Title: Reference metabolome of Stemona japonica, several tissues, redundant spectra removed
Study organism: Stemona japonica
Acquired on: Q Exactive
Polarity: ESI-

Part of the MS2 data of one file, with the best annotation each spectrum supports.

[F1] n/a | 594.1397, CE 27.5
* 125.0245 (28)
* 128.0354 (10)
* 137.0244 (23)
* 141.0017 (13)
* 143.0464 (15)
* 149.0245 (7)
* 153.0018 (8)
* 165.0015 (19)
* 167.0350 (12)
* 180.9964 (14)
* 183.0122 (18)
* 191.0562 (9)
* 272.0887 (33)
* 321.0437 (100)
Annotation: Ion formula C25H28N3O12S-; adduct and structure open. Likely class: Carboxylic acids and derivatives.
Assigned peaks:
125.0245 C6H5O3-
128.0354 C5H6NO3-
137.0244 C7H5O3-
141.0017 C6H5O2S-
143.0464 C5H7N2O3-
149.0245 C8H5O3-
153.0018 C7H5O2S-
165.0015 C8H5O2S-
167.0350 C8H7O4-
180.9964 C8H5O3S-
183.0122 C8H7O3S-
191.0562 C7H11O6-
272.0887 C10H14N3O6-
321.0437 C15H13O6S-

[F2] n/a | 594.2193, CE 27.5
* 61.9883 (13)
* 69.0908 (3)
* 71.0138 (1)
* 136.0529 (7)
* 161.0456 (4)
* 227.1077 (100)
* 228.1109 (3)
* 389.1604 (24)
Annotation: Precursor ion composition C28H36NO13-; no structure assigned.
Assigned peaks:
227.1077 C15H15O2-
389.1604 C21H25O7-

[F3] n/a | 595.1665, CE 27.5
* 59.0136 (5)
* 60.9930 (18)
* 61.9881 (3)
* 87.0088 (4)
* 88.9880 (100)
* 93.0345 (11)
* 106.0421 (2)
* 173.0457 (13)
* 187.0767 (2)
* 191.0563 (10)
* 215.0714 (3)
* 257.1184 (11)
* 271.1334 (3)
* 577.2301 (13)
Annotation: Ion formula probably C27H31O15-.
Assigned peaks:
59.0136 C2H3O2-
60.9930 CHO3-
87.0088 C3H3O3-
88.9880 C2HO4-
93.0345 C6H5O-
173.0457 C7H9O5-
191.0563 C7H11O6-
257.1184 C16H17O3-

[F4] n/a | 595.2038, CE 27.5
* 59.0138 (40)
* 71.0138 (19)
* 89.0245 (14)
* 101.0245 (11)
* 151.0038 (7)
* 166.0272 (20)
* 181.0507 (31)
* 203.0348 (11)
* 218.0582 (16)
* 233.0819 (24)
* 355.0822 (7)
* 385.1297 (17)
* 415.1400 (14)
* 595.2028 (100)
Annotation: Ion formula C28H35O14-; adduct and structure open. Likely class: Lignan glycosides.
Assigned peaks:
59.0138 C2H3O2-
71.0138 C3H3O2-
89.0245 C3H5O3-
101.0245 C4H5O3-
166.0272 C8H6O4-•
181.0507 C9H9O4-
203.0348 C11H7O4-
218.0582 C12H10O4-•
233.0819 C13H13O4-
355.0822 C19H15O7-
385.1297 C21H21O7-
415.1400 C22H23O8-
595.2028 precursor

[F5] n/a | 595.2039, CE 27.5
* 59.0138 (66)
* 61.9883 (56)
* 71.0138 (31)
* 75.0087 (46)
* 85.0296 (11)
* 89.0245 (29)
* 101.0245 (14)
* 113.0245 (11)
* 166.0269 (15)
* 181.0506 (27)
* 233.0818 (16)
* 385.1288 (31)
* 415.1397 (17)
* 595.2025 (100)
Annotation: Ion formula C28H35O14-; adduct and structure open. Likely class: Lignan glycosides.
Assigned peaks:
59.0138 C2H3O2-
71.0138 C3H3O2-
75.0087 C2H3O3-
85.0296 C4H5O2-
89.0245 C3H5O3-
101.0245 C4H5O3-
113.0245 C5H5O3-
166.0269 C8H6O4-•
181.0506 C9H9O4-
233.0818 C13H13O4-
385.1288 C21H21O7-
415.1397 C22H23O8-
595.2025 precursor

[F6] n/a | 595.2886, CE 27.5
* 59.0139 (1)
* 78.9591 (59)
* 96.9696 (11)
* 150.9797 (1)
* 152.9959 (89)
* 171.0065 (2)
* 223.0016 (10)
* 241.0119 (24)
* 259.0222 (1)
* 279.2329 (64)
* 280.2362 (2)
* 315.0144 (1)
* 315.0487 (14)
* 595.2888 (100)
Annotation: [M-H]- of LPI 18:2, C27H49O12P (rule-based lipid annotation).
Assigned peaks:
78.9591 O3P-
96.9696 H2O4P-
152.9959 C3H6O5P-
223.0016 C6H8O7P-
241.0119 C6H10O8P-
279.2329 C18H31O2-
315.0487 C9H16O10P-
595.2888 precursor

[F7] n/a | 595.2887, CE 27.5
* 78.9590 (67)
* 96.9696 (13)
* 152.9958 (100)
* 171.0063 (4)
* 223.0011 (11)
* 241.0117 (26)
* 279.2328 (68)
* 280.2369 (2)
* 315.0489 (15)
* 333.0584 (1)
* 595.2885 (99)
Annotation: Lipid: LPI 18:2 (C27H49O12P, [M-H]-). Double-bond position and branching are not determined.
Assigned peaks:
78.9590 O3P-
96.9696 H2O4P-
152.9958 C3H6O5P-
171.0063 C3H8O6P-
223.0011 C6H8O7P-
241.0117 C6H10O8P-
279.2328 C18H31O2-
315.0489 C9H16O10P-
595.2885 precursor

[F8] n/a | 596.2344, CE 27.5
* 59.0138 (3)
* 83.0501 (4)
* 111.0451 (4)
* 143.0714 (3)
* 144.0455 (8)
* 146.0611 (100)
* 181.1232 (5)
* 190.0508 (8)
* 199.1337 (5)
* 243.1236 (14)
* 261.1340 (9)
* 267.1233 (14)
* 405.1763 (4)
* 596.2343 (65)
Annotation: Level 4: C28H39NO13 | [M-H]-.
Assigned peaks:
111.0451 C6H7O2-
144.0455 C9H6NO-
146.0611 C9H8NO-
181.1232 C11H17O2-
190.0508 C10H8NO3-
199.1337 C11H19O3-
243.1236 C12H19O5-
261.1340 C12H21O6-
267.1233 C14H19O5-
405.1763 C18H29O10-
596.2343 precursor

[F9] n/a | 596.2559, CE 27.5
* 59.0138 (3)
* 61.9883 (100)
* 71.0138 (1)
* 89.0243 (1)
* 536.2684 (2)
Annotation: Precursor ion composition C25H42NO15-; no structure assigned.

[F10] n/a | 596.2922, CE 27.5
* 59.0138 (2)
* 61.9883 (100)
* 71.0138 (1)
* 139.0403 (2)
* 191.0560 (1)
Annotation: The ion is best explained as C26H46NO14-.

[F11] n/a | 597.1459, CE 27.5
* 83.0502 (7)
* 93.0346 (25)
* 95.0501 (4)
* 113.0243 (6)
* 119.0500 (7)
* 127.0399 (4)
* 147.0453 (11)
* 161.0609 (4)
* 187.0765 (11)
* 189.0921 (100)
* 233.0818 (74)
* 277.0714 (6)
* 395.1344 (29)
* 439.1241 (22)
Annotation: C26H29O16-; most likely C26H30O16 as [M-H]-. No structure assigned.
Assigned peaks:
83.0502 C5H7O-
93.0346 C6H5O-
95.0501 C6H7O-
113.0243 C5H5O3-
119.0500 C8H7O-
127.0399 C6H7O3-
147.0453 C9H7O2-
161.0609 C10H9O2-
187.0765 C12H11O2-
189.0921 C12H13O2-
233.0818 C13H13O4-
277.0714 C14H13O6-
395.1344 C19H23O9-
439.1241 C20H23O11-

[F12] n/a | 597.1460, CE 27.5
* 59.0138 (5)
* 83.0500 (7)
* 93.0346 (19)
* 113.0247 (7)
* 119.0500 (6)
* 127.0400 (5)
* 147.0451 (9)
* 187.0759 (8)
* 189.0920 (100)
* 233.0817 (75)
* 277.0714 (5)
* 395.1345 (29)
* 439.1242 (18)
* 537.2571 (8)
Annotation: C26H29O16-; most likely C26H30O16 as [M-H]-. No structure assigned.
Assigned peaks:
59.0138 C2H3O2-
83.0500 C5H7O-
93.0346 C6H5O-
113.0247 C5H5O3-
119.0500 C8H7O-
127.0400 C6H7O3-
147.0451 C9H7O2-
187.0759 C12H11O2-
189.0920 C12H13O2-
233.0817 C13H13O4-
277.0714 C14H13O6-
395.1345 C19H23O9-
439.1242 C20H23O11-

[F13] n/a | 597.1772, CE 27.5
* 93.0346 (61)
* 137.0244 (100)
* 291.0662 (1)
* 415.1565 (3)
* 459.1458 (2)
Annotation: C34H29O10-; most likely C34H30O10 as [M-H]-. No structure assigned. Likely class: 2-arylbenzofuran flavonoids.
Assigned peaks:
93.0346 C6H5O-
137.0244 C7H5O3-
Candidates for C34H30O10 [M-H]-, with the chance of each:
Quiquesetinerviusin a, COc1cc(C2Oc3c(OC)cc(C=CCOC(=O)c4ccc(O)cc4)cc3C2COC(=O)c2ccc(O)cc2)ccc1O 0.48
not listed 0.52

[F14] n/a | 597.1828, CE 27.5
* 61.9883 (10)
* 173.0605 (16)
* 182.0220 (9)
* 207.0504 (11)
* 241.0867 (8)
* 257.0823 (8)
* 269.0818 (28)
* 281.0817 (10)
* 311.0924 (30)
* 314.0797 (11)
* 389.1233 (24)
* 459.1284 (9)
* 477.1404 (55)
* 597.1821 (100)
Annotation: Ion formula C27H33O15-; adduct and structure open.
Assigned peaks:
173.0605 C11H9O2-
182.0220 C8H6O5-•
207.0504 C7H11O7-
241.0867 C15H13O3-
257.0823 C15H13O4-
269.0818 C16H13O4-
281.0817 C17H13O4-
311.0924 C18H15O5-
314.0797 C17H14O6-•
389.1233 C20H21O8-
459.1284 C23H23O10-
477.1404 C23H25O11-
597.1821 precursor

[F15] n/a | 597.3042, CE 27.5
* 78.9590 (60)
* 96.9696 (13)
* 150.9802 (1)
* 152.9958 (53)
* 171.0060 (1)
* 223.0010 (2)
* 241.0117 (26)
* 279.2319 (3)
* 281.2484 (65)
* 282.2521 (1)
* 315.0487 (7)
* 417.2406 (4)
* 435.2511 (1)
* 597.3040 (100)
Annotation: LPI 18:1, C27H51O12P, [M-H]-; lysophosphatidylinositol by its class-specific fragments.
Assigned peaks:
78.9590 O3P-
96.9696 H2O4P-
152.9958 C3H6O5P-
241.0117 C6H10O8P-
281.2484 C18H33O2-
315.0487 C9H16O10P-
417.2406 C21H38O6P-
597.3040 precursor

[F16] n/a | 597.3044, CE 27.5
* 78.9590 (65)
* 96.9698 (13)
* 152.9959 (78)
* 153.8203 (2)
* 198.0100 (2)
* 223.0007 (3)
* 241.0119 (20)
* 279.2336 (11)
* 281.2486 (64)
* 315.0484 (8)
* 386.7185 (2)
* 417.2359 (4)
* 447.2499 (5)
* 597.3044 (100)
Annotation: lysophosphatidylinositol; LPI 18:1; C27H51O12P; [M-H]-.
Assigned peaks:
78.9590 O3P-
96.9698 H2O4P-
152.9959 C3H6O5P-
241.0119 C6H10O8P-
279.2336 C18H31O2-
281.2486 C18H33O2-
315.0484 C9H16O10P-
597.3044 precursor

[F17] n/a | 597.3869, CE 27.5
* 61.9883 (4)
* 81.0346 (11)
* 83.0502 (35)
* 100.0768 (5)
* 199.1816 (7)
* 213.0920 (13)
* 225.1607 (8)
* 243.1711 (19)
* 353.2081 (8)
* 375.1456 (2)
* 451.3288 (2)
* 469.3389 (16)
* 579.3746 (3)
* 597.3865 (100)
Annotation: Ion formula C30H53N4O8-; adduct and structure open. Likely class: Fatty Acyls.
Assigned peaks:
81.0346 C5H5O-
83.0502 C5H7O-
100.0768 C5H10NO-
199.1816 C11H23N2O-
213.0920 C14H13O2-
225.1607 C12H21N2O2-
243.1711 C12H23N2O3-
353.2081 C18H29N2O5-
451.3288 C24H43N4O4-
469.3389 C24H45N4O5-
579.3746 C30H51N4O7-
597.3865 precursor

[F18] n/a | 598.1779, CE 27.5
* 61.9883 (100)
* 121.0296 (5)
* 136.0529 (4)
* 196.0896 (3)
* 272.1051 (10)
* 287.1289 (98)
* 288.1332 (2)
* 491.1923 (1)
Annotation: The ion is best explained as C26H32NO15-.
Assigned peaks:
121.0296 C7H5O2-
272.1051 C16H16O4-•
287.1289 C17H19O4-

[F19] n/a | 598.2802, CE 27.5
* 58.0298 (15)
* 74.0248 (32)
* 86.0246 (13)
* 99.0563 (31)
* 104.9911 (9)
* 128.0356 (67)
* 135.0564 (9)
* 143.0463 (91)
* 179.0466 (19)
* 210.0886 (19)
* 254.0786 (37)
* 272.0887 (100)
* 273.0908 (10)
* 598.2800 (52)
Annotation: C28H44N3O9S-; most likely C28H45N3O9S as [M-H]-. No structure assigned.
Assigned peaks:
58.0298 C2H4NO-
74.0248 C2H4NO2-
86.0246 C3H4NO2-
99.0563 C4H7N2O-
128.0356 C5H6NO3-
135.0564 C7H7N2O-
143.0463 C5H7N2O3-
179.0466 C8H7N2O3-
210.0886 C9H12N3O3-
254.0786 C10H12N3O5-
272.0887 C10H14N3O6-
598.2800 precursor

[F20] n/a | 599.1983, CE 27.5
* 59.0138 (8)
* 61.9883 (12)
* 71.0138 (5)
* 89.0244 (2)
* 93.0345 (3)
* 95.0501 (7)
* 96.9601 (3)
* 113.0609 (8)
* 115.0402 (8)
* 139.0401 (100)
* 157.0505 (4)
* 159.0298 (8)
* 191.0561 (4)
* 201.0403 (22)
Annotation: Ion formula C27H35O15-; adduct and structure open.
Assigned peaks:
59.0138 C2H3O2-
71.0138 C3H3O2-
95.0501 C6H7O-
113.0609 C6H9O2-
115.0402 C5H7O3-
139.0401 C7H7O3-
159.0298 C6H7O5-
201.0403 C8H9O6-

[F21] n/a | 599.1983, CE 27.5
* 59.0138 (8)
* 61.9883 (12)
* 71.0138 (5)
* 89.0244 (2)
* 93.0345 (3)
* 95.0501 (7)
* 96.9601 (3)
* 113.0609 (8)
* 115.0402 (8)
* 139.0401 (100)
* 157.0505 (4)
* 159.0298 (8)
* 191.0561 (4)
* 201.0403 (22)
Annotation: Ion formula C27H35O15-; adduct and structure open.
Assigned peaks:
59.0138 C2H3O2-
71.0138 C3H3O2-
95.0501 C6H7O-
113.0609 C6H9O2-
115.0402 C5H7O3-
139.0401 C7H7O3-
159.0298 C6H7O5-
201.0403 C8H9O6-

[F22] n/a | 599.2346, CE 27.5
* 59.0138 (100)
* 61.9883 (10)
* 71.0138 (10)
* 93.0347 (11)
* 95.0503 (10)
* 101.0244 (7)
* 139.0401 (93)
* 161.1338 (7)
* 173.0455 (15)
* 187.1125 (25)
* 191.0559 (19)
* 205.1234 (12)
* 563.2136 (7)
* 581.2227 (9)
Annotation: Ion formula probably C28H39O14-.
Assigned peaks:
59.0138 C2H3O2-
71.0138 C3H3O2-
93.0347 C6H5O-
95.0503 C6H7O-
101.0244 C4H5O3-
139.0401 C7H7O3-
161.1338 C12H17-
173.0455 C7H9O5-
187.1125 C13H15O-
191.0559 C7H11O6-
205.1234 C13H17O2-
563.2136 C28H35O12-
581.2227 C28H37O13-

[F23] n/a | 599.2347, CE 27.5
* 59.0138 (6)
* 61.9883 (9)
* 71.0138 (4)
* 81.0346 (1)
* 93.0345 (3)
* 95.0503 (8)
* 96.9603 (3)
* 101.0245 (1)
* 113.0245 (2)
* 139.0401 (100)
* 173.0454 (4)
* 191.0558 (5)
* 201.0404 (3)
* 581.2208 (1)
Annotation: Ion formula probably C28H39O14-.
Assigned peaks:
59.0138 C2H3O2-
95.0503 C6H7O-
139.0401 C7H7O3-
173.0454 C7H9O5-
191.0558 C7H11O6-

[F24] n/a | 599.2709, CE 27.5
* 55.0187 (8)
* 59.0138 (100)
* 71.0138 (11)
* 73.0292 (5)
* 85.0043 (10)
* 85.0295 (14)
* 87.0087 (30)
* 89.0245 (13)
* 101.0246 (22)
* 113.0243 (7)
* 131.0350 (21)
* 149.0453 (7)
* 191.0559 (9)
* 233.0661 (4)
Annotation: The ion is best explained as C29H43O13-.
Assigned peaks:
55.0187 C3H3O-
59.0138 C2H3O2-
71.0138 C3H3O2-
73.0292 C3H5O2-
85.0295 C4H5O2-
87.0087 C3H3O3-
89.0245 C3H5O3-
101.0246 C4H5O3-
113.0243 C5H5O3-
131.0350 C5H7O4-
149.0453 C5H9O5-
191.0559 C7H11O6-
233.0661 C9H13O7-

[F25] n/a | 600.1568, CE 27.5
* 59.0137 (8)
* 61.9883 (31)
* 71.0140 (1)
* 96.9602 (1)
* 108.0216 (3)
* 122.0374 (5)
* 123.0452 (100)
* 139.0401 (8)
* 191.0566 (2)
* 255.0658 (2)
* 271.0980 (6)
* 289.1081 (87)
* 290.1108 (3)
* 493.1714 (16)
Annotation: Level 4: C25H30NO16-.
Assigned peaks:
59.0137 C2H3O2-
123.0452 C7H7O2-
139.0401 C7H7O3-
271.0980 C16H15O4-
289.1081 C16H17O5-
493.1714 C24H29O11-

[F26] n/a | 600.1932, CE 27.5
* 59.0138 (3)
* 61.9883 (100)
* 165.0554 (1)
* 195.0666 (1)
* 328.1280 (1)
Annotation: Formula only (level 4): ion C26H34NO15-; adduct uncertain.

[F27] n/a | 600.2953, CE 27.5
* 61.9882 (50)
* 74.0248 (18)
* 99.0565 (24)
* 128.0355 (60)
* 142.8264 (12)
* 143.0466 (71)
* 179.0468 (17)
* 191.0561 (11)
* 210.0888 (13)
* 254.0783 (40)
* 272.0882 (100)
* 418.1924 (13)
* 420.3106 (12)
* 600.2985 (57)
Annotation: Ion formula C28H46N3O9S-; adduct and structure open. Likely class: Carboxylic acids and derivatives.
Assigned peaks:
74.0248 C2H4NO2-
99.0565 C4H7N2O-
128.0355 C5H6NO3-
143.0466 C5H7N2O3-
179.0468 C8H7N2O3-
191.0561 C7H11O6-
210.0888 C9H12N3O3-
254.0783 C10H12N3O5-
272.0882 C10H14N3O6-
418.1924 C22H30N2O4S-•
420.3106 C25H42NO4-
600.2985 precursor

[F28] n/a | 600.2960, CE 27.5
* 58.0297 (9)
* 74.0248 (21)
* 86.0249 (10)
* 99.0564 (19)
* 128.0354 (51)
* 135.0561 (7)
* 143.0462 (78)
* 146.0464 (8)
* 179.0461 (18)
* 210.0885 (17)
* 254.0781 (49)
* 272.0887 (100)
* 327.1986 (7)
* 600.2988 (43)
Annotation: C28H46N3O9S-; most likely C28H47N3O9S as [M-H]-. No structure assigned.
Assigned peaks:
58.0297 C2H4NO-
74.0248 C2H4NO2-
86.0249 C3H4NO2-
99.0564 C4H7N2O-
128.0354 C5H6NO3-
135.0561 C7H7N2O-
143.0462 C5H7N2O3-
146.0464 C5H8NO4-
179.0461 C8H7N2O3-
210.0885 C9H12N3O3-
254.0781 C10H12N3O5-
272.0887 C10H14N3O6-
600.2988 precursor

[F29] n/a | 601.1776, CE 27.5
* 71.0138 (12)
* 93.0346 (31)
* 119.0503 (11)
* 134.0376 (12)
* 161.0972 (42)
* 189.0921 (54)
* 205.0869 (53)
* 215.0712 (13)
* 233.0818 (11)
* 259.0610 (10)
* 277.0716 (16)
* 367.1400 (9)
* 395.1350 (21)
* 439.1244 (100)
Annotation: C26H33O16-; most likely C26H34O16 as [M-H]-. No structure assigned.
Assigned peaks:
71.0138 C3H3O2-
93.0346 C6H5O-
119.0503 C8H7O-
134.0376 C8H6O2-•
161.0972 C11H13O-
189.0921 C12H13O2-
205.0869 C12H13O3-
215.0712 C13H11O3-
233.0818 C13H13O4-
259.0610 C14H11O5-
277.0716 C14H13O6-
367.1400 C18H23O8-
395.1350 C19H23O9-
439.1244 C20H23O11-

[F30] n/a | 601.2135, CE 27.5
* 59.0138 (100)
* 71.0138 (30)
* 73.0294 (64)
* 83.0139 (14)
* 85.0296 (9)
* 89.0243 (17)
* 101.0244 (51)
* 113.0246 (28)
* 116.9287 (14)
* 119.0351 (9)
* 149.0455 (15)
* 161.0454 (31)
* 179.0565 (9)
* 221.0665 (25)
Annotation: Ion formula C27H37O15-; adduct and structure open.
Assigned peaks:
59.0138 C2H3O2-
71.0138 C3H3O2-
73.0294 C3H5O2-
83.0139 C4H3O2-
85.0296 C4H5O2-
89.0243 C3H5O3-
101.0244 C4H5O3-
113.0246 C5H5O3-
119.0351 C4H7O4-
149.0455 C5H9O5-
161.0454 C6H9O5-
179.0565 C6H11O6-
221.0665 C8H13O7-

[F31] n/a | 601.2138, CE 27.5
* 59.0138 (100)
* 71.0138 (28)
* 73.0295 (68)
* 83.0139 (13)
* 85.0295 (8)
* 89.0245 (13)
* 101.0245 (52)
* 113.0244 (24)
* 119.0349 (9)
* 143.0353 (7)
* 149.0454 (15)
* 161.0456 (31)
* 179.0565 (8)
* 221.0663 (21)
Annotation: Level 3: related to the [M+HCOO]- ion of Tanegoside (Not validated), COc1cc(C2OCC(C(OC3OC(CO)C(O)C(O)C3O)c3ccc(O)c(OC)c3)C2CO)ccc1O, with +H2O (+18.0106 Da). (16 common, 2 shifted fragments) Ion formula C27H37O15-. Treat the relationship as a lead only.
Assigned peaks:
59.0138 C2H3O2-
71.0138 C3H3O2-
73.0295 C3H5O2-
83.0139 C4H3O2-
85.0295 C4H5O2-
89.0245 C3H5O3-
101.0245 C4H5O3-
113.0244 C5H5O3-
119.0349 C4H7O4-
143.0353 C6H7O4-
149.0454 C5H9O5-
161.0456 C6H9O5-
179.0565 C6H11O6-

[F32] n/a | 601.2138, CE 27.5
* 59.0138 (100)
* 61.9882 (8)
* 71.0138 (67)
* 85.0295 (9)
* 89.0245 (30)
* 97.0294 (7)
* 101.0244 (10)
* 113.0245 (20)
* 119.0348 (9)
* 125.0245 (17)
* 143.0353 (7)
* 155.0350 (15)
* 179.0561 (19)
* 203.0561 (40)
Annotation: Ion formula C27H37O15-; adduct and structure open.
Assigned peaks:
59.0138 C2H3O2-
71.0138 C3H3O2-
85.0295 C4H5O2-
89.0245 C3H5O3-
97.0294 C5H5O2-
101.0244 C4H5O3-
113.0245 C5H5O3-
119.0348 C4H7O4-
125.0245 C6H5O3-
143.0353 C6H7O4-
155.0350 C7H7O4-
179.0561 C6H11O6-
203.0561 C8H11O6-

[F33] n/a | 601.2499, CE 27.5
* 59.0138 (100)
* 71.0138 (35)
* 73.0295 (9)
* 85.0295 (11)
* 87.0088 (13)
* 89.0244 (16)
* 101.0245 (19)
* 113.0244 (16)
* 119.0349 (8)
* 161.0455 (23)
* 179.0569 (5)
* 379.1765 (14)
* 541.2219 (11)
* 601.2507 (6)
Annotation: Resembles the [M+CH3COO]- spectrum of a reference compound (CC(O)C=CC1C(C)C(OC2OC(CO)C(O)C(O)C2O)C(O)CC1(C)C, m/z 449.2392); the precursor differs by +C7H4O4. (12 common, 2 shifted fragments) Formula C26H38O12, [M+CH3COO]-. The link is tentative.
Assigned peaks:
59.0138 C2H3O2-
71.0138 C3H3O2-
73.0295 C3H5O2-
85.0295 C4H5O2-
89.0244 C3H5O3-
101.0245 C4H5O3-
113.0244 C5H5O3-
161.0455 C6H9O5-
379.1765 C20H27O7-
601.2507 precursor
